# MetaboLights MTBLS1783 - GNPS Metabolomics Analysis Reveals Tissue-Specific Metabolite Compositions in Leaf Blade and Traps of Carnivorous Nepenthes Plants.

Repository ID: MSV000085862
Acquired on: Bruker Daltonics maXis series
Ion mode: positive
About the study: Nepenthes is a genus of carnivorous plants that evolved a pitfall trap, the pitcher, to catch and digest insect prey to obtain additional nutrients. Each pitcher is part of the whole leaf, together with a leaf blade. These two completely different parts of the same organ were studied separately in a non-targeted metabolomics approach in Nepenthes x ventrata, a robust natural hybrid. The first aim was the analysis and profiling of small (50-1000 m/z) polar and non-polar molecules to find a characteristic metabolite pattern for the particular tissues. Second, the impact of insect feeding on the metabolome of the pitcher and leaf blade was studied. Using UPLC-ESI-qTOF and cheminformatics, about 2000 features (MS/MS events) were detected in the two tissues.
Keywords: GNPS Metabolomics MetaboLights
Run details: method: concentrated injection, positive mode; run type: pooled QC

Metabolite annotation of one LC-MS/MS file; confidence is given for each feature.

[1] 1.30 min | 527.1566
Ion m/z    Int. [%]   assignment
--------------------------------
527.158    100        precursor
365.105    89         C12H22NaO11+
274.878    20
206.885    20
122.924    18
347.091    9
290.848    9
240.912    9
364.899    8
185.041    7          C6H10NaO5+
182.946    7
203.052    7          C6H12NaO6+
223.027    7
347.004    7
194.036    7
392.951    6
124.922    6
365.166    6
185.989    6
268.938    6          C3H2NaO13+
305.085    6          C12H17O9+
366.110    6
Result: Ion formula C18H32NaO16+; adduct and structure open. Likely class: Organooxygen compounds. Estimated probability 1.00.

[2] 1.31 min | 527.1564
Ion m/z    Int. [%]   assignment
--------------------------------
527.157    100        precursor
365.107    81         C14H21O11+
122.925    18
366.108    8
290.842    8
203.052    6          C6H12NaO6+
365.164    6
146.907    6
274.873    5
305.079    5
131.049    4          C9H7O+
200.906    4
347.093    4          C12H20NaO10+
367.941    4
220.938    4
106.006    4
306.967    4
216.014    4
244.013    4
359.951    4
396.988    4
270.898    3
Result: Ion formula C18H32NaO16+; adduct and structure open. Likely class: Organooxygen compounds. Estimated probability 1.00.

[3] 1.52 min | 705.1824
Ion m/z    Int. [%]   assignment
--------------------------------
705.189    100        precursor
543.128    27
365.102    12
379.079    10
245.051    8
546.162    8
703.189    8
330.992    7
613.769    7
275.060    7
438.963    6
470.992    6          C17H6F3N2O11+
204.062    6
361.066    6
348.883    6
274.984    5
582.035    5
361.005    5
486.801    5
610.056    5
422.832    5
480.044    5
Result: C28H32F3N4O14+ fits the precursor and fragments; [M+H]+ of C28H31F3N4O14. Structure not assigned.

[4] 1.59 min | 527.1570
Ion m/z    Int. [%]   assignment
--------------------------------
527.159    100        precursor
365.105    36         C12H22NaO11+
245.051    9
366.106    6
185.044    5          C8H9O5+
392.043    5
143.019    4          C2H7O7+
305.085    3          C12H17O9+
203.053    3
192.019    3
264.082    3
347.093    3          C12H20NaO10+
348.094    3
197.026    3
246.059    3
127.040    2          C6H7O3+
247.073    2
217.018    2          C4H9O10+
274.073    2
387.043    2
355.054    2
379.085    2          C12H20NaO12+
Result: Ion formula C18H32NaO16+; adduct and structure open. Likely class: Organooxygen compounds. Estimated probability 1.00.

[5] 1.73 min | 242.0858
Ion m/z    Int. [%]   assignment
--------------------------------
189.038    100        C7H9O6+
143.034    77         C6H7O4+
129.018    71         C5H5O4+
101.023    69         C4H5O3+
157.015    41
161.044    41         C6H9O5+
115.038    39         C5H7O3+
57.034     30         C3H5O+
89.021     26
71.013     19         C3H3O2+
55.017     16         C3H3O+
85.030     15
98.982     14
59.049     13         C3H7O+
69.032     13
144.041    13
190.044    12
130.020    11
133.050    11         C5H9O4+
45.034     10         C2H5O+
85.064     10         C5H9O+
133.012    10
Result: Likely formula C7H12O8 ([M+NH4]+, ion C7H16NO8+). Estimated probability 0.96.

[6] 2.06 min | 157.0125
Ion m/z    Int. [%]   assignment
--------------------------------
111.007    100        C5H3O3+
68.997     50         C3HO2+
55.018     20         C3H3O+
139.002    17
58.029     7
138.929    6
67.032     6
68.903     5
128.920    5
150.966    5
85.022     5
90.943     4
112.010    4
Result: Likely formula C6H4O5 ([M+H]+, ion C6H5O5+). Estimated probability 0.96.
Chance of each structure for C6H4O5 [M+H]+: 4-hydroxy-6-oxopyran-2-carboxylic acid, O=C(O)c1cc(O)cc(=O)o1 (0.09); 2-hydroxy-6-oxopyran-4-carboxylic acid, O=C(O)c1cc(O)oc(=O)c1 (0.09); 4-hydroxy-6-oxopyran-3-carboxylic acid, O=C(O)c1coc(=O)cc1O (0.06); something else (0.76)

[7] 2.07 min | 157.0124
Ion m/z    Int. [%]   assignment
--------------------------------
111.007    100        C5H3O3+
68.997     94         C3HO2+
55.018     14         C3H3O+
83.013     10         C4H3O2+
142.954    10
84.081     9
129.016    8
69.026     8
139.005    8
111.866    5
85.031     5
72.939     5
112.013    5
67.019     4
Result: Likely formula C6H4O5 ([M+H]+, ion C6H5O5+). Estimated probability 0.96.
Chance of each structure for C6H4O5 [M+H]+: 4-hydroxy-6-oxopyran-2-carboxylic acid, O=C(O)c1cc(O)cc(=O)o1 (0.09); 2-hydroxy-6-oxopyran-4-carboxylic acid, O=C(O)c1cc(O)oc(=O)c1 (0.09); 4-hydroxy-6-oxopyran-3-carboxylic acid, O=C(O)c1coc(=O)cc1O (0.06); something else (0.76)

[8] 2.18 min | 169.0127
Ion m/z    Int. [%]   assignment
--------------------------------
123.007    100
95.012     46         C5H3O2+
51.023     18         C4H3+
54.011     9
96.020     8
141.015    8
138.128    7
79.002     6
69.032     6
150.053    6
111.040    5
68.999     5
53.001     5
46.968     4
72.080     4
55.018     4
71.052     4
Result: Likely formula C7H4O5 ([M+H]+, ion C7H5O5+). Estimated probability 0.91.
Chance of each structure for C7H4O5 [M+H]+: 3-(2,5-dioxofuran-3-yl)prop-2-enoic acid, O=C(O)C=CC1=CC(=O)OC1=O (0.19); 6-formyl-4-oxopyran-2-carboxylic acid, O=Cc1cc(=O)cc(C(=O)O)o1 (0.06); O=Cc1cc(C(=O)O)oc(=O)c1 (in silico) (0.05); O=Cc1ccc(C(=O)O)oc1=O (in silico) (0.03); something else (0.67)

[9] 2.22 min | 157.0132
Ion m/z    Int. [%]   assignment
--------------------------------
111.007    100        C5H3O3+
68.997     81         C3HO2+
55.018     19         C3H3O+
139.002    11
112.012    4
69.022     3
70.000     3
68.949     2
57.926     2
Result: Ion formula C6H5O5+; adduct and structure open. Possibly formed in the source. Estimated probability 1.00.

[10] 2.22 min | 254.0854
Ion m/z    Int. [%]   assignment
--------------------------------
159.029    100        C6H7O5+
131.034    41         C5H7O4+
71.013     32         C3H3O2+
103.039    20         C4H7O3+
219.052    12
160.031    11
132.039    10
129.018    9          C5H5O4+
145.048    9
99.008     9          C4H3O3+
117.018    8          C4H5O4+
133.050    8
157.049    8          C7H9O4+
220.052    7
57.034     6          C3H5O+
59.014     6
61.029     6
47.048     6          C2H7O+
197.056    6
143.036    5
47.013     5          CH3O2+
130.102    5
Result: Likely formula C8H12O8 ([M+NH4]+, ion C8H16NO8+). Estimated probability 0.94.
Chance of each structure for C8H12O8 [M+NH4]+: COC(=O)C(O)C(O)(CC(=O)O)C(=O)OC (0.11); COC(=O)C1OC(O)C(O)OC1C(=O)OC (in silico) (0.04); something else (0.85)

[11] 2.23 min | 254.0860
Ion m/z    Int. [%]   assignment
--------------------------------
159.029    100        C6H7O5+
131.033    35         C5H7O4+
219.049    29         C8H11O7+
71.013     28         C3H3O2+
145.050    18         C6H9O4+
160.032    15
191.057    12
157.049    10         C7H9O4+
220.053    10
141.019    9
189.038    8
155.083    8
75.045     8
129.016    8
55.022     7
45.034     7          C2H5O+
124.052    6
103.040    5
85.037     5
61.030     5
193.051    5
57.070     5          C4H9+
Result: Likely formula C8H12O8 ([M+NH4]+, ion C8H16NO8+). Estimated probability 0.95.
Chance of each structure for C8H12O8 [M+NH4]+: COC(=O)C(O)C(O)(CC(=O)O)C(=O)OC (0.11); COC(=O)C1OC(O)C(O)OC1C(=O)OC (in silico) (0.04); something else (0.85)

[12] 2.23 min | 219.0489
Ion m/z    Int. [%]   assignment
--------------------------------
71.013     100        C3H3O2+
131.034    47         C5H7O4+
45.034     31         C2H5O+
159.030    25
75.044     21         C3H7O2+
59.013     20         C2H3O2+
157.050    18         C7H9O4+
103.040    17
61.029     11         C2H5O2+
72.015     9
59.051     9
53.003     8          C3HO+
130.067    8
139.017    8
142.023    8
127.001    7
111.007    7          C5H3O3+
85.028     7          C4H5O2+
132.041    7
158.037    7
89.034     6
83.014     6
Result: Likely formula C8H10O7 ([M+H]+, ion C8H11O7+). Estimated probability 0.94.
Chance of each structure for C8H10O7 [M+H]+: dimethyl (2S,3S)-3-hydroxy-5-oxooxolane-2,3-dicarboxylate, COC(=O)C1OC(=O)CC1(O)C(=O)OC (in silico) (0.07); COC(=O)C(O)C1OC(=O)C(OC)=C1O (in silico) (0.03); something else (0.90)

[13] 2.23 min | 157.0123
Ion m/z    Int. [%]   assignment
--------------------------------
111.008    100        C5H3O3+
68.997     90         C3HO2+
55.018     15         C3H3O+
139.002    11
129.018    8          C5H5O4+
112.011    5
56.966     4
72.943     3
75.044     3
119.075    3
98.100     3
99.006     3
140.007    3
111.030    3
129.036    2
83.014     2
68.973     2
110.984    2
108.957    2
71.013     2
Result: Ion formula C6H5O5+; adduct and structure open. Possibly formed in the source. Estimated probability 1.00.

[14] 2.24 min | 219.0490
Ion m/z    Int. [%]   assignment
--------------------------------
71.013     100        C3H3O2+
131.034    44         C5H7O4+
59.014     34
45.033     33         C2H5O+
159.030    26
75.045     21         C3H7O2+
61.029     17         C2H5O2+
55.018     13         C3H3O+
103.038    13         C4H7O3+
127.002    10         C5H3O4+
68.997     10         C3HO2+
59.049     9          C3H7O+
141.017    8          C6H5O4+
117.016    7
118.007    6
175.086    6
85.028     6          C4H5O2+
47.048     6
87.043     5          C4H7O2+
84.045     5
46.036     5
148.021    5
Result: Likely formula C8H10O7 ([M+H]+, ion C8H11O7+). Estimated probability 0.95.
Chance of each structure for C8H10O7 [M+H]+: dimethyl (2S,3S)-3-hydroxy-5-oxooxolane-2,3-dicarboxylate, COC(=O)C1OC(=O)CC1(O)C(=O)OC (in silico) (0.07); COC(=O)C(O)C1OC(=O)C(OC)=C1O (in silico) (0.03); something else (0.90)

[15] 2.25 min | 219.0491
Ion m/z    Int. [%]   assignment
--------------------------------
71.013     100        C3H3O2+
131.034    52         C5H7O4+
159.030    33
45.034     23         C2H5O+
61.029     23         C2H5O2+
113.023    19         C5H5O3+
47.049     18         C2H7O+
59.013     18         C2H3O2+
75.044     15         C3H7O2+
59.049     15         C3H7O+
103.040    14         C4H7O3+
101.025    11
55.017     11         C3H3O+
129.016    10
132.038    8
157.049    7          C7H9O4+
71.050     7          C4H7O+
72.015     6
111.010    5
141.016    5
72.937     5
158.058    5
Result: Likely formula C8H10O7 ([M+H]+, ion C8H11O7+). Estimated probability 0.97.
Chance of each structure for C8H10O7 [M+H]+: dimethyl (2S,3S)-3-hydroxy-5-oxooxolane-2,3-dicarboxylate, COC(=O)C1OC(=O)CC1(O)C(=O)OC (in silico) (0.07); COC(=O)C(O)C1OC(=O)C(OC)=C1O (in silico) (0.03); something else (0.90)

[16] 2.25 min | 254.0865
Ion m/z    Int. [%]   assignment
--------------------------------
159.028    100        C6H7O5+
131.033    43         C5H7O4+
71.013     32         C3H3O2+
219.052    17
157.049    16         C7H9O4+
103.039    14         C4H7O3+
160.033    13
191.053    13
141.017    10         C6H5O4+
59.048     8          C3H7O+
45.034     7          C2H5O+
129.018    7          C5H5O4+
75.044     6          C3H7O2+
160.065    6
143.032    6
145.047    6
116.035    5
83.014     5
127.002    5          C5H3O4+
82.896     5
119.033    5          C4H7O4+
144.028    5
Result: Likely formula C8H12O8 ([M+NH4]+, ion C8H16NO8+). Estimated probability 0.96.
Chance of each structure for C8H12O8 [M+NH4]+: COC(=O)C(O)C(O)(CC(=O)O)C(=O)OC (0.11); COC(=O)C1OC(O)C(O)OC1C(=O)OC (in silico) (0.04); something else (0.85)

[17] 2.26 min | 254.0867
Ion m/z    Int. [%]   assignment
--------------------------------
159.028    100        C6H7O5+
71.013     40         C3H3O2+
131.035    27
219.050    21         C8H11O7+
145.049    16         C6H9O4+
157.049    13         C7H9O4+
191.054    11
147.030    10
59.013     8          C2H3O2+
103.040    8
141.015    8
143.034    8          C6H7O4+
45.033     8          C2H5O+
160.032    7
129.016    6
101.024    6          C4H5O3+
118.022    5
220.054    4
133.049    4          C5H9O4+
45.997     4
68.996     4
85.033     4
Result: Likely formula C8H12O8 ([M+NH4]+, ion C8H16NO8+). Estimated probability 0.97.
Chance of each structure for C8H12O8 [M+NH4]+: COC(=O)C(O)C(O)(CC(=O)O)C(=O)OC (0.11); COC(=O)C1OC(O)C(O)OC1C(=O)OC (in silico) (0.04); something else (0.85)

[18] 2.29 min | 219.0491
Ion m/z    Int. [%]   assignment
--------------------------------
71.013     100        C3H3O2+
131.034    38         C5H7O4+
45.033     17         C2H5O+
59.013     14         C2H3O2+
103.039    12         C4H7O3+
75.044     12         C3H7O2+
159.029    9          C6H7O5+
61.029     9
55.019     7          C3H3O+
72.015     6
127.002    5          C5H3O4+
117.018    5          C4H5O4+
113.023    4          C5H5O3+
145.011    4
157.049    4
68.998     3
132.041    3
85.028     3
101.023    3
47.050     3
142.022    3
59.051     2
Result: Likely formula C8H10O7 ([M+H]+, ion C8H11O7+). Estimated probability 0.98.
Chance of each structure for C8H10O7 [M+H]+: dimethyl (2S,3S)-3-hydroxy-5-oxooxolane-2,3-dicarboxylate, COC(=O)C1OC(=O)CC1(O)C(=O)OC (in silico) (0.07); COC(=O)C(O)C1OC(=O)C(OC)=C1O (in silico) (0.03); something else (0.90)

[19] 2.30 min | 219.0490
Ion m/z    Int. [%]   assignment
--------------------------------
71.013     100        C3H3O2+
131.033    33         C5H7O4+
59.013     27         C2H3O2+
45.033     24         C2H5O+
75.044     23         C3H7O2+
159.029    19         C6H7O5+
103.037    11
72.016     8
61.028     7          C2H5O2+
59.049     7          C3H7O+
127.002    6          C5H3O4+
55.017     4          C3H3O+
129.017    4          C5H5O4+
145.012    4          C5H5O5+
101.025    4
111.007    4
130.063    3
117.016    3
60.017     3
141.018    3
97.029     3
70.950     3
Result: Ion formula C8H11O7+; adduct and structure open. Estimated probability 1.00.

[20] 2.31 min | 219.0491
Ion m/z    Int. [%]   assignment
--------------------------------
71.013     100        C3H3O2+
131.034    37         C5H7O4+
45.033     26         C2H5O+
59.013     21         C2H3O2+
75.044     16         C3H7O2+
159.028    16         C6H7O5+
103.039    13         C4H7O3+
61.029     7          C2H5O2+
127.003    7          C5H3O4+
68.996     6          C3HO2+
111.007    6          C5H3O3+
59.049     5          C3H7O+
47.048     4          C2H7O+
99.008     4          C4H3O3+
55.019     4
72.015     4
132.040    4
129.020    3
141.019    3
158.060    3
175.083    3
112.011    3
Result: Likely formula C8H10O7 ([M+H]+, ion C8H11O7+). Estimated probability 0.97.
Chance of each structure for C8H10O7 [M+H]+: dimethyl (2S,3S)-3-hydroxy-5-oxooxolane-2,3-dicarboxylate, COC(=O)C1OC(=O)CC1(O)C(=O)OC (in silico) (0.07); COC(=O)C(O)C1OC(=O)C(OC)=C1O (in silico) (0.03); something else (0.90)

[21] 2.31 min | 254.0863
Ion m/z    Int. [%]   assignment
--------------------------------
159.029    100        C6H7O5+
131.033    50
71.013     27         C3H3O2+
219.049    19         C8H11O7+
145.049    13         C6H9O4+
157.050    12         C7H9O4+
103.040    12
191.055    10         C7H11O6+
177.040    9          C6H9O6+
141.018    9          C6H5O4+
133.049    8          C5H9O4+
59.012     7          C2H3O2+
129.018    7          C5H5O4+
75.043     5          C3H7O2+
55.019     5
160.031    5
126.999    5
72.015     4
68.996     4
144.029    4
119.035    3
115.036    3
Result: Likely formula C8H12O8 ([M+NH4]+, ion C8H16NO8+). Estimated probability 0.97.
Chance of each structure for C8H12O8 [M+NH4]+: COC(=O)C(O)C(O)(CC(=O)O)C(=O)OC (0.11); COC(=O)C1OC(O)C(O)OC1C(=O)OC (in silico) (0.04); something else (0.85)

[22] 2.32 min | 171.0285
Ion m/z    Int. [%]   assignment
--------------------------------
109.028    100        C6H5O2+
153.018    82         C7H5O4+
125.023    77         C6H5O3+
81.034     72         C5H5O+
127.038    52         C6H7O3+
107.013    48
51.023     39         C4H3+
55.019     28
137.036    21
135.008    16
109.053    13
56.965     12
130.959    12
82.037     12
56.049     11
80.975     11
52.030     11
123.008    11
79.019     10         C5H3O+
110.046    10
57.023     10
78.033     9
Result: [M+H]+ of C7H6O5: Gallic acid, O=C(O)c1cc(O)c(O)c(O)c1. Likely class: Benzene and substituted derivatives. Estimated probability 0.94.
Chance of each structure for C7H6O5 [M+H]+: Gallic acid, O=C(O)c1cc(O)c(O)c(O)c1 (0.94); something else (0.06)

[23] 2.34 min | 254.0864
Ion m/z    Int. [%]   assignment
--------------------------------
159.028    100        C6H7O5+
71.013     41         C3H3O2+
131.033    34         C5H7O4+
219.051    15
157.049    12         C7H9O4+
141.018    11         C6H5O4+
191.054    10         C7H11O6+
103.038    10         C4H7O3+
160.031    8
145.049    8          C6H9O4+
133.049    8          C5H9O4+
147.031    7
129.018    7          C5H5O4+
87.044     6          C4H7O2+
101.023    5          C4H5O3+
177.040    5
127.001    5
113.022    5
45.033     5          C2H5O+
117.018    4          C4H5O4+
116.033    4
59.013     3
Result: Likely formula C8H12O8 ([M+NH4]+, ion C8H16NO8+). Estimated probability 0.98.
Chance of each structure for C8H12O8 [M+NH4]+: COC(=O)C(O)C(O)(CC(=O)O)C(=O)OC (0.11); COC(=O)C1OC(O)C(O)OC1C(=O)OC (in silico) (0.04); something else (0.85)

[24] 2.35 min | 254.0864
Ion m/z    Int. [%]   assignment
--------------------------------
159.029    100        C6H7O5+
131.033    33
71.013     28         C3H3O2+
160.032    14
219.051    13
157.049    11         C7H9O4+
133.051    9
191.055    9          C7H11O6+
45.033     9          C2H5O+
103.039    9          C4H7O3+
141.017    9          C6H5O4+
145.051    7
113.022    6          C5H5O3+
59.014     6
68.996     5          C3HO2+
61.028     5          C2H5O2+
111.009    4
117.017    4          C4H5O4+
75.045     4
132.038    3
220.054    3
129.016    3
Result: Likely formula C8H12O8 ([M+NH4]+, ion C8H16NO8+). Estimated probability 0.97.
Chance of each structure for C8H12O8 [M+NH4]+: COC(=O)C(O)C(O)(CC(=O)O)C(=O)OC (0.11); COC(=O)C1OC(O)C(O)OC1C(=O)OC (in silico) (0.04); something else (0.85)

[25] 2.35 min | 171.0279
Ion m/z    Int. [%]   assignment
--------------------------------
81.033     100        C5H5O+
109.028    69         C6H5O2+
107.012    66
125.023    39         C6H5O3+
153.018    37         C7H5O4+
53.038     24         C4H5+
55.017     23         C3H3O+
69.033     22         C4H5O+
127.039    19         C6H7O3+
108.015    12
51.023     11         C4H3+
109.043    11
57.033     10         C3H5O+
82.035     9
79.019     9
135.007    8
124.076    7
52.027     7
126.031    7
87.008     6          C3H3O3+
139.057    6
154.026    6
Result: [M+H]+ of C7H6O5: Gallic acid, O=C(O)c1cc(O)c(O)c(O)c1. Likely class: Benzene and substituted derivatives. Estimated probability 0.95.
Chance of each structure for C7H6O5 [M+H]+: Gallic acid, O=C(O)c1cc(O)c(O)c(O)c1 (0.95); something else (0.05)
